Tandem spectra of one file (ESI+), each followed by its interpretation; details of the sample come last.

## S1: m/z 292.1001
203.0396|3
204.0478|13 "C11H10NOS+ loss of C4H8O2"
218.0639|2
230.0635|18 "C13H12NOS+ loss of C2H6O2"
246.0946|17 "C14H16NOS+ loss of CH2O2"
256.0790|6 "C15H14NOS+ loss of 2 H2O"
274.0895|100 "C15H16NO2S+ loss of H2O"
292.1001|16 "C15H18NO3S+ precursor"
What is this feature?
Likely formula C15H17NO3S ([M+H]+, ion C15H18NO3S+). (p = 0.98). RT 10.8 min.

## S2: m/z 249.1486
69.0704|9 "C5H9+"
71.0133|11 "C3H3O2+"
95.0863|7 "C7H11+"
113.0234|17 "C5H5O3+"
114.8876|5
121.1011|21 "C9H13+"
123.1167|8 "C9H15+"
147.1166|19 "C11H15+"
151.0754|6 "C9H11O2+ loss of C6H10O"
161.0968|7 "C11H13O+ loss of C4H8O2"
179.0692|29
187.2419|5
189.1270|9 "C13H17O+ loss of C2H4O2"
193.0856|12 "C11H13O3+ loss of C4H8"
207.1381|42 "C13H19O2+ loss of C2H2O"
221.0872|18
231.1373|17
249.1485|100 "C15H21O3+ precursor"
Annotation?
The ion is C15H21O3+. (p = 1.00). RT 10.0 min.

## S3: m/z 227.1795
69.0706|6 "C5H9+"
81.0703|8 "C6H9+"
83.0862|5 "C6H11+"
86.0970|5
90.9771|15
95.0859|13 "C7H11+"
105.0705|4 "C8H9+"
107.0855|4 "C8H11+"
119.0860|5 "C9H11+"
143.0860|11 "C11H11+ loss of C6H12"
145.1015|9 "C11H13+ loss of C6H10"
157.1013|25 "C12H13+ loss of C5H10"
159.1171|5 "C12H15+ loss of C5H8"
171.1170|80 "C13H15+ loss of C4H8"
185.1328|24 "C14H17+ loss of C3H6"
212.1561|5
224.2270|4
227.1796|100 "C17H23+ precursor"
Annotation?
The ion is C17H23+. (p = 0.98). RT 11.1 min.
Ranked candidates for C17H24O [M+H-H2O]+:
  Cc1ccc2c(c1)CCC(C)(O)CCC1(C)CC21 0.09
  1,1,4a,6-tetramethyl-3,4,9,9a-tetrahydro-2H-fluoren-9-ol, Cc1ccc2c(c1)C1(C)CCCC(C)(C)C1C2O 0.06
  CC1(C)CCC(C)(C)c2cc3c(cc21)CCC3O 0.05
  not listed 0.80

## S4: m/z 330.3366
57.0705|3 "C4H9+"
70.0656|8
88.0764|14
94.9304|2
98.9844|10
102.0913|2
106.0865|7
224.2068|3
235.9139|2
312.3263|7 "C20H42NO+ loss of H2O"
321.1481|2
330.3365|100 "C20H44NO2+ precursor"
What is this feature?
The ion is C20H44NO2+. (p = 1.00). RT 10.7 min.

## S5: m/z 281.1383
57.0341|23 "C3H5O+"
61.0291|12 "C2H5O2+"
62.9826|7
69.0341|47 "C4H5O+"
71.0495|6 "C4H7O+"
73.0475|11
81.0338|7 "C5H5O+"
83.0496|17 "C5H7O+"
85.0290|21 "C4H5O2+"
91.0395|13 "C3H7O3+"
91.0579|14
99.0444|6 "C5H7O2+"
107.0859|66 "C8H11+"
111.0440|13 "C6H7O2+"
119.0862|8 "C9H11+"
135.0805|100 "C9H11O+"
249.1487|7
266.9986|29
Annotation?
The ion is C15H21O5+. (p = 0.99). RT 11.0 min.
Ranked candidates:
  Cc1ccc(C2OC(CO)C(O)C(C(O)CO)O2)cc1C as [M+H-H2O]+ 0.08
  Cc1ccc(C2OCC3OCC(O)C(O)C3O2)cc1C as [M+H]+ (in silico) 0.04
  not listed 0.88

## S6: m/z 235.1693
57.0706|23 "C4H9+"
67.0549|10 "C5H7+"
69.0706|14 "C5H9+"
93.0701|16 "C7H9+"
95.0859|16 "C7H11+"
97.0287|9 "C5H5O2+"
107.0860|14 "C8H11+"
119.0858|19 "C9H11+"
123.0443|100 "C7H7O2+"
133.1019|9 "C10H13+"
147.0799|8 "C10H11O+ loss of C5H12O"
147.1179|9 "C11H15+ loss of C4H8O2"
161.1318|12
175.1485|44 "C13H19+ loss of C2H4O2"
179.1067|28 "C11H15O2+ loss of C4H8"
217.1589|14 "C15H21O+ loss of H2O"
224.2234|8
235.1697|89 "C15H23O2+ precursor"
Identity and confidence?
The ion is C15H23O2+. (p = 1.00). RT 9.9 min.

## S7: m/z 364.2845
57.0705|11 "C4H9+"
74.0970|100 "C4H12N+"
102.0882|5
124.9523|5
223.9788|6
224.2051|5
300.1053|11
303.3160|5
346.1102|15
Best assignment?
The ion is C22H38NO3+. (p = 0.96). RT 10.9 min.
Ranked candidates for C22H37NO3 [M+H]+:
  4-[11-(butylamino)undecoxy]benzoic acid, CCCCNCCCCCCCCCCCOc1ccc(C(=O)O)cc1 0.12
  not listed 0.88

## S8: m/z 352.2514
55.0552|8 "C4H7+"
57.0706|10 "C4H9+"
67.0549|13 "C5H7+"
69.0706|13 "C5H9+"
70.0659|9 "C4H8N+"
74.0971|12 "C4H12N+"
81.0706|24 "C6H9+"
83.0862|14 "C6H11+"
95.0860|22 "C7H11+"
97.1018|8 "C7H13+"
105.9964|15 "C2H4NO2S+"
109.1015|17 "C8H13+"
123.1170|7 "C9H15+"
124.0065|100 "C2H6NO3S+"
219.9147|8
219.9391|7
252.2687|14 "C17H34N+ loss of H4O4S"
334.2410|86 "C17H36NO3S+ loss of H2O"
What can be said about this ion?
Likely formula C17H37NO4S ([M+H]+, ion C17H38NO4S+). Class: Organic sulfonic acids and derivatives. (p = 0.96). RT 10.9 min.
Ranked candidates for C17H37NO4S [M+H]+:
  Capnine, CC(C)CCCCCCCCCCCC(O)C(N)CS(=O)(=O)O 0.30
  CCCCCCCCCCCCCCC(O)C(N)CS(=O)(=O)O (in silico) 0.08
  not listed 0.62

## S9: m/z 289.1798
71.0498|24 "C4H7O+"
90.9771|14
95.0857|10 "C7H11+"
109.0653|15 "C7H9O+"
109.1015|14 "C8H13+"
145.1009|11 "C11H13+"
149.0959|10 "C10H13O+"
159.1173|11 "C12H15+"
161.1327|8 "C12H17+"
173.1327|50 "C13H17+"
185.1324|26 "C14H17+"
199.1481|11 "C15H19+ loss of C3H6O3"
201.1639|17 "C15H21+ loss of C3H4O3"
219.7766|13
225.1643|21 "C17H21+ loss of CH2O2 + H2O"
243.1743|100 "C17H23O+ loss of CH2O2"
271.1707|20 "C18H23O2+ loss of H2O"
289.1799|18 "C18H25O3+ precursor"
What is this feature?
Likely formula C18H24O3 ([M+H]+, ion C18H25O3+). (p = 0.84). RT 10.5 min.

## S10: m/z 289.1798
95.0861|18 "C7H11+"
105.0702|16 "C8H9+"
107.0860|21 "C8H11+"
109.0653|23 "C7H9O+"
119.0857|16 "C9H11+"
121.1014|27 "C9H13+"
123.0809|15 "C8H11O+"
135.0804|25 "C9H11O+"
137.0962|30 "C9H13O+"
143.0856|15 "C11H11+"
145.1012|16 "C11H13+"
157.1014|14 "C12H13+"
159.1170|54 "C12H15+"
161.1327|16 "C12H17+"
185.1326|100 "C14H17+"
199.1483|17 "C15H19+ loss of C3H6O3"
225.1642|18 "C17H21+ loss of CH2O2 + H2O"
243.1745|29 "C17H23O+ loss of CH2O2"
Best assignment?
The ion is C18H25O3+. (p = 1.00). RT 11.1 min.

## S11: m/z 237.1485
55.9350|6
81.0704|3
95.0861|2
107.0858|3
121.0651|3
121.1014|4 "C9H13+"
135.0807|2
135.1168|4
149.0598|3
163.1479|5 "C12H19+ loss of C2H2O3"
177.0908|2
177.1277|11 "C12H17O+ loss of C2H4O2"
183.9121|4
191.1432|19 "C13H19O+ loss of CH2O2"
201.9233|3
213.9229|7
219.1380|100 "C14H19O2+ loss of H2O"
237.1486|28 "C14H21O3+ precursor"
Annotation?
Likely formula C14H20O3 ([M+H]+, ion C14H21O3+). (p = 0.92). RT 10.2 min.

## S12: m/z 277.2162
69.0706|10 "C5H9+"
81.0705|12 "C6H9+"
83.0859|8 "C6H11+"
85.0654|12 "C5H9O+"
95.0861|41 "C7H11+"
107.0861|9 "C8H11+"
109.1014|11 "C8H13+"
113.0962|38 "C7H13O+"
121.1016|19 "C9H13+"
145.1012|9 "C11H13+"
147.1176|8 "C11H15+"
149.0959|36 "C10H13O+"
163.1120|10 "C11H15O+"
201.1637|11 "C15H21+ loss of C3H8O2"
207.1386|12 "C13H19O2+ loss of C5H10"
221.1548|10 "C14H21O2+ loss of C4H8"
259.2052|11
277.2159|100 "C18H29O2+ precursor"
Which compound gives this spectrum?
The ion is C18H29O2+. (p = 1.00). RT 11.0 min.

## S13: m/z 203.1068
89.9028|5
95.0491|5 "C6H7O+"
105.0702|7 "C8H9+ loss of C5H6O2"
119.0859|7 "C9H11+ loss of C4H4O2"
121.0653|11 "C8H9O+ loss of C5H6O"
133.1008|8 "C10H13+ loss of C3H2O2"
147.1168|8 "C11H15+ loss of C2O2"
161.0965|75 "C11H13O+ loss of C2H2O"
173.0958|5 "C12H13O+ loss of CH2O"
174.0675|6
175.0756|14 "C11H11O2+ loss of C2H4"
175.1119|16 "C12H15O+ loss of CO"
185.0964|20 "C13H13O+ loss of H2O"
185.1314|8
203.1068|100 "C13H15O2+ precursor"
Annotation?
The ion is C13H15O2+. (p = 0.97). RT 10.4 min.

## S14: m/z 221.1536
69.0705|4 "C5H9+"
85.0289|5 "C4H5O2+"
91.0579|4
95.0860|3 "C7H11+"
105.0701|3 "C8H9+"
119.0857|7 "C9H11+"
121.1014|4 "C9H13+"
123.0807|3 "C8H11O+ loss of C6H10O"
133.1012|17 "C10H13+ loss of C4H8O2"
135.1170|4 "C10H15+ loss of C4H6O2"
145.1013|4 "C11H13+ loss of C3H8O2"
151.0754|15 "C9H11O2+ loss of C5H10"
161.1324|46 "C12H17+ loss of C2H4O2"
165.0910|5 "C10H13O2+ loss of C4H8"
175.1479|4 "C13H19+ loss of CH2O2"
179.1432|6 "C12H19O+ loss of C2H2O"
203.1431|4 "C14H19O+ loss of H2O"
221.1535|100 "C14H21O2+ precursor"
Which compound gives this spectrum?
The ion is C14H21O2+. (p = 1.00). RT 10.9 min.

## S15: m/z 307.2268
69.0703|13 "C5H9+"
81.0703|18 "C6H9+"
93.0701|20 "C7H9+"
95.0857|19 "C7H11+"
105.0698|13 "C8H9+"
107.0858|19 "C8H11+"
109.0653|32 "C7H9O+"
109.1015|13 "C8H13+"
119.0856|13 "C9H11+"
121.0649|15 "C8H9O+"
133.1010|15 "C10H13+"
135.0806|14 "C9H11O+"
165.1279|30 "C11H17O+"
177.1274|14 "C12H17O+"
251.1636|9
261.2205|15
289.2164|100 "C19H29O2+ loss of H2O"
307.2255|28 "C19H31O3+ precursor"
What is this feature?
The ion is C19H31O3+. (p = 1.00). RT 10.1 min.

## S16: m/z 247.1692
69.0706|18 "C5H9+"
85.0654|15 "C5H9O+"
95.0860|23 "C7H11+"
107.0857|15 "C8H11+"
109.1017|16 "C8H13+"
119.0858|28 "C9H11+"
131.0860|24 "C10H11+"
133.1016|16 "C10H13+"
145.1012|34 "C11H13+"
147.1169|22 "C11H15+"
159.1167|27 "C12H15+ loss of C4H8O2"
173.1331|16 "C13H17+ loss of C3H6O2"
177.0914|14 "C11H13O2+ loss of C5H10"
187.1482|65 "C14H19+ loss of C2H4O2"
189.1279|28 "C13H17O+ loss of C3H6O"
191.1064|45 "C12H15O2+ loss of C4H8"
201.1645|17 "C15H21+ loss of CH2O2"
247.1694|100 "C16H23O2+ precursor"
What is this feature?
The ion is C16H23O2+. (p = 1.00). RT 11.0 min.

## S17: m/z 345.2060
59.0499|7 "C3H7O+"
92.8566|6
150.9130|5
171.0802|16 "C12H11O+"
203.1067|100 "C13H15O2+"
218.8041|21
285.1858|8 "C19H25O2+ loss of C2H4O2"
303.3392|5
What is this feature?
Likely formula C21H28O4 ([M+H]+, ion C21H29O4+). Class: Prenol lipids. (p = 0.94). RT 10.9 min.
Ranked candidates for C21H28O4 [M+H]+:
  Methyl 15-hydroxy-7-oxodehydroabietate, COC(=O)C1(C)CCCC2(C)c3ccc(C(C)(C)O)cc3C(=O)CC12 0.38
  COC(=O)C1(C)CCCC2(C)c3cc(OC)c(C(C)=O)cc3CCC12 0.27
  COC(=O)C1(C)CCCC2(C)c3cc(O)c(C(C)C)cc3C(=O)CC12 0.05
  not listed 0.30

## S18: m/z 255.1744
81.0704|7 "C6H9+"
93.0704|9 "C7H9+"
95.0860|16 "C7H11+"
105.0705|8 "C8H9+"
119.0859|10 "C9H11+"
121.1019|8 "C9H13+"
131.0858|4 "C10H11+"
145.1013|6 "C11H13+"
147.1170|51 "C11H15+"
157.1015|7 "C12H13+ loss of C6H10O"
171.1174|10 "C13H15+ loss of C5H8O"
175.1120|26 "C12H15O+ loss of C6H8"
185.1322|4 "C14H17+ loss of C4H6O"
189.1274|9 "C13H17O+ loss of C5H6"
197.1326|17 "C15H17+ loss of C3H6O"
227.1792|17 "C17H23+ loss of CO"
237.1633|12
255.1746|100 "C18H23O+ precursor"
What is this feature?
The ion is C18H23O+. (p = 0.99). RT 11.1 min.

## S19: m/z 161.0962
88.0224|1
91.0546|3 "C7H7+ loss of C4H6O"
105.0702|11 "C8H9+ loss of C3H4O"
119.0856|4 "C9H11+ loss of C2H2O"
121.0652|3 "C8H9O+ loss of C3H4"
128.0628|1
133.0649|13 "C9H9O+ loss of C2H4"
133.1014|12 "C10H13+ loss of CO"
137.9871|3
143.0853|2 "C11H11+ loss of H2O"
143.9810|1
146.0730|8 "C10H10O+•"
161.0962|100 "C11H13O+ precursor"
Which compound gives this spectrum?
The ion is C11H13O+. (p = 1.00). RT 10.3 min.

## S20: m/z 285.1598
69.0706|2
120.0810|19 "C8H10N+"
138.0911|2
148.0756|100 "C9H10NO+"
150.0914|23 "C9H12NO+"
171.1171|3
199.1112|5
222.8036|3
229.1690|2
257.1648|6 "C16H21N2O+ loss of CO"
268.9784|7
270.9757|6
285.1585|5 "C17H21N2O2+ precursor"
Best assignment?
Likely formula C17H20N2O2 ([M+H]+, ion C17H21N2O2+). (p = 0.70). RT 10.5 min.

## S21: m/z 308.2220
81.0706|15 "C6H9+"
85.0653|37 "C5H9O+"
95.0859|26 "C7H11+"
105.0702|17 "C8H9+"
107.0859|15 "C8H11+"
119.0856|33 "C9H11+"
121.1014|16 "C9H13+"
133.1013|14 "C10H13+"
137.0964|25 "C9H13O+"
145.1013|25 "C11H13+"
159.1172|16 "C12H15+"
171.1171|26
187.1483|100 "C14H19+"
197.1327|17 "C15H17+"
227.1799|47 "C17H23+ loss of CH7NO3"
245.1900|50 "C17H25O+ loss of CH5NO2"
255.1746|58 "C18H23O+ loss of 2 H2O + NH3"
273.1849|26 "C18H25O2+ loss of H2O + NH3"
What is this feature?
Likely formula C18H26O3 ([M+NH4]+, ion C18H30NO3+). (p = 0.95). RT 11.1 min.

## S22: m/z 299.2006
95.0856|9 "C7H11+"
103.9291|6
109.1017|6 "C8H13+"
119.0865|7 "C9H11+"
131.0850|8 "C10H11+"
145.1013|79 "C11H13+"
159.1166|7 "C12H15+"
217.9029|24
217.9285|10
253.1947|8
272.2859|6
283.0306|9
285.0284|9
291.9379|6
299.1998|100 "C20H27O2+ precursor"
What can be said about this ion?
The ion is C20H27O2+. (p = 0.97). RT 10.6 min.

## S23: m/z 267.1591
69.0706|11 "C5H9+"
81.0706|9 "C6H9+"
83.0861|7 "C6H11+"
85.0291|22 "C4H5O2+"
95.0857|10 "C7H11+"
103.0392|11 "C4H7O3+"
121.1013|28 "C9H13+"
123.0809|7 "C8H11O+"
137.1328|9 "C10H17+"
163.1121|11 "C11H15O+"
179.0703|100 "C10H11O3+ loss of C5H12O"
191.1429|30 "C13H19O+ loss of C2H4O3"
193.0865|17 "C11H13O3+ loss of C4H10O"
197.0809|41 "C10H13O4+ loss of C5H10"
213.1256|8
231.1379|44 "C15H19O2+ loss of 2 H2O"
249.1487|91 "C15H21O3+ loss of H2O"
267.1592|94 "C15H23O4+ precursor"
Annotation?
The ion is C15H23O4+. (p = 0.99). RT 10.1 min.

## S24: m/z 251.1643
57.0707|25 "C4H9+"
69.0342|33 "C4H5O+"
69.0705|34 "C5H9+"
81.0705|27 "C6H9+"
83.0861|21 "C6H11+"
87.0446|100 "C4H7O2+"
95.0497|26 "C6H7O+"
95.0861|35 "C7H11+"
107.0860|22 "C8H11+"
109.0651|25 "C7H9O+"
123.1171|35 "C9H15+"
147.1168|25 "C11H15+"
165.1273|46 "C11H17O+ loss of C4H6O2"
181.0866|22 "C10H13O3+ loss of C5H10"
195.1017|27 "C11H15O3+ loss of C4H8"
215.1433|34 "C15H19O+ loss of 2 H2O"
233.1544|21 "C15H21O2+ loss of H2O"
251.1640|68 "C15H23O3+ precursor"
Annotation?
The ion is C15H23O3+. (p = 1.00). RT 11.1 min.

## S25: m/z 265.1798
69.0706|22 "C5H9+"
81.0704|19 "C6H9+"
95.0860|30 "C7H11+"
101.0602|19 "C5H9O2+"
107.0860|21 "C8H11+"
109.1014|23 "C8H13+"
121.1014|27 "C9H13+"
123.0810|15 "C8H11O+"
123.1171|19 "C9H15+"
135.0805|23 "C9H11O+"
147.1168|25 "C11H15+"
149.0962|17 "C10H13O+"
177.0915|20 "C11H13O2+ loss of C5H12O"
187.1485|17 "C14H19+ loss of C2H6O3"
195.1017|35 "C11H15O3+ loss of C5H10"
209.1176|19 "C12H17O3+ loss of C4H8"
247.1693|23 "C16H23O2+ loss of H2O"
265.1798|100 "C16H25O3+ precursor"
Annotation?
The ion is C16H25O3+. (p = 1.00). RT 11.0 min.

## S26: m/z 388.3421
57.0705|11 "C4H9+"
74.0970|100 "C4H12N+"
181.8180|5
245.2629|5
What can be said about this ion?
The ion is C22H46NO4+. (p = 0.95). RT 10.8 min.

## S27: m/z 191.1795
57.0706|11 "C4H9+"
69.0705|18 "C5H9+"
81.0704|9 "C6H9+"
83.0860|22 "C6H11+"
90.9477|9
93.0703|23 "C7H9+ loss of C7H14"
95.0859|42 "C7H11+ loss of C7H12"
107.0859|34 "C8H11+ loss of C6H12"
109.1013|38 "C8H13+ loss of C6H10"
121.1012|54 "C9H13+ loss of C5H10"
131.0858|9
133.1004|16
135.1169|100 "C10H15+ loss of C4H8"
145.1002|9
149.1324|29 "C11H17+ loss of C3H6"
173.0969|11
185.9261|9
191.1794|89 "C14H23+ precursor"
Best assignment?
The ion is C14H23+. (p = 1.00). RT 10.7 min.

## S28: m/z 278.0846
63.8995|3
203.0396|4
204.0477|9 "C11H10NOS+ loss of C3H6O2"
217.0682|5 "C13H13OS+ loss of CH3NO2"
218.0634|6 "C12H12NOS+ loss of C2H4O2"
224.2013|3
224.2235|3
232.0794|22 "C13H14NOS+ loss of CH2O2"
233.0628|9 "C13H13O2S+ loss of CH3NO"
242.0638|3
260.0740|100 "C14H14NO2S+ loss of H2O"
260.1050|4
278.0846|14 "C14H16NO3S+ precursor"
Which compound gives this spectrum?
The ion is C14H16NO3S+. (p = 0.99). RT 10.1 min.

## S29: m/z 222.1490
109.0653|2
121.0650|21 "C8H9O+"
131.0856|2
135.0806|3
145.0649|3
147.0806|17 "C10H11O+ loss of C3H9NO"
149.0598|18 "C9H9O2+ loss of C4H11N"
158.0727|6
159.0806|17 "C11H11O+ loss of C2H9NO"
159.1165|5 "C12H15+ loss of CH5NO2"
161.0962|5 "C11H13O+ loss of C2H7NO"
163.0754|9 "C10H11O2+ loss of C3H9N"
164.0712|3
172.0883|3
177.1273|2
187.1119|20 "C13H15O+ loss of H2O + NH3"
205.1224|100 "C13H17O2+ loss of NH3"
222.1489|42 "C13H20NO2+ precursor"
Annotation?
The ion is C13H20NO2+. Class: Benzene and substituted derivatives. (p = 0.99). RT 9.8 min.

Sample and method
Sample origin: Stanieria cyanosphaera SAG 33.87
Mass spectrometer: Q Exactive HF
This injection: method: C18 reverse phase, positive ESI, Q Exactive HF; extract: solid-phase extraction of supernatant; material: culture supernatant (SPE)
Study: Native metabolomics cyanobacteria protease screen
